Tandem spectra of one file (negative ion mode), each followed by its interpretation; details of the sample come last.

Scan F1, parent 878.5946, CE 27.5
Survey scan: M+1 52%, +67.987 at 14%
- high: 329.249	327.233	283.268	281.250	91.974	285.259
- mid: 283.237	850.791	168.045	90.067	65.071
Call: Likely formula C48H84NO8P ([M+HCOO]-, ion C49H85NO10P-). Likely class: Glycerophospholipids. (p = 0.96). Retention time: 10.1 min.
Peak assignments: 168.045 C4H11NO4P- | 281.250 C18H33O2- | 285.259 C21H33- | 329.249 C22H33O2-

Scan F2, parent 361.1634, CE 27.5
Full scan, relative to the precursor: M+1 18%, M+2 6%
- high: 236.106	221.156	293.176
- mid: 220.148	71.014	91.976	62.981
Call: Likely formula C17H26O4 ([M-H+HCOONa]-, ion C18H26NaO6-). This ion alone may not settle the call. (p = 0.90). Retention time: 10.3 min.
Peak assignments: 71.014 C3H3O2- | 221.156 C14H21O2- | 236.106 C13H16O4-•

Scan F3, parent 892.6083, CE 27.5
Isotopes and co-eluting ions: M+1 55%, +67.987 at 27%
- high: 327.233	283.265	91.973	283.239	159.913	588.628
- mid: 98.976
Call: [M+CH3COO]- of PC 40:6, C48H84NO8P. (p = 0.95). Retention time: 10.3 min.
Peak assignments: 283.265 C18H35O2-

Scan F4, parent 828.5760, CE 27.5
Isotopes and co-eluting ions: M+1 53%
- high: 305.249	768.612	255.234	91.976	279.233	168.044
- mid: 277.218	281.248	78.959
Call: Likely formula C44H82NO8P ([M+HCOO]-, ion C45H83NO10P-). Likely class: Glycerophospholipids. (p = 0.97). Retention time: 10.7 min.
Peak assignments: 78.959 O3P- | 168.044 C4H11NO4P- | 255.234 C16H31O2- | 277.218 C18H29O2- | 279.233 C18H31O2- | 281.248 C18H33O2- | 305.249 C20H33O2-

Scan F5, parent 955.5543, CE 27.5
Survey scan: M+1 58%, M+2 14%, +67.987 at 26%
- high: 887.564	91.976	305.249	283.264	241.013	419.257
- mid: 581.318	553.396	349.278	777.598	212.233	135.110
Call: [M-H+HCOONa]- of PI 38:3, C47H85O13P. This ion alone may not settle the call. (p = 0.92). Retention time: 11.0 min.
Peak assignments: 283.264 C18H35O2- | 349.278 C22H37O3- | 553.396 C28H57O10-

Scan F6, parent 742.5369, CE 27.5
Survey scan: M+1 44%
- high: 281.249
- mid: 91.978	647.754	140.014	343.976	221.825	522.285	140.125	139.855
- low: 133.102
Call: Lipid: PE 18:1_18:1 (C41H78NO8P, [M-H]-). Retention time: 11.1 min.
Peak assignments: 133.102 C10H13- | 281.249 C18H33O2-

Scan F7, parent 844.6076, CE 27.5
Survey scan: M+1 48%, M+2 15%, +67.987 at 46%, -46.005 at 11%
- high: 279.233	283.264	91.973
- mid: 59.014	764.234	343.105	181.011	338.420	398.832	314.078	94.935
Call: Ion formula C46H87NO10P-; adduct and structure open. Likely class: Glycerophospholipids. (p = 1.00). Retention time: 11.5 min.
Peak assignments: 59.014 C2H3O2- | 279.233 C18H31O2- | 283.264 C18H35O2-

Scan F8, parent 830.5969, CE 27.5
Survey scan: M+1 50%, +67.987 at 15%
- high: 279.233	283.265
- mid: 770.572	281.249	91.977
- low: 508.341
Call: Likely formula C44H84NO8P ([M+HCOO]-, ion C45H85NO10P-). Likely class: Glycerophospholipids. (p = 0.98). Retention time: 12.2 min.
Peak assignments: 279.233 C18H31O2- | 281.249 C18H33O2- | 283.265 C18H35O2- | 770.572 C43H81NO8P- loss of C2H4O2

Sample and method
MS platform: Thermo Q Exactive Orbitrap
Sample: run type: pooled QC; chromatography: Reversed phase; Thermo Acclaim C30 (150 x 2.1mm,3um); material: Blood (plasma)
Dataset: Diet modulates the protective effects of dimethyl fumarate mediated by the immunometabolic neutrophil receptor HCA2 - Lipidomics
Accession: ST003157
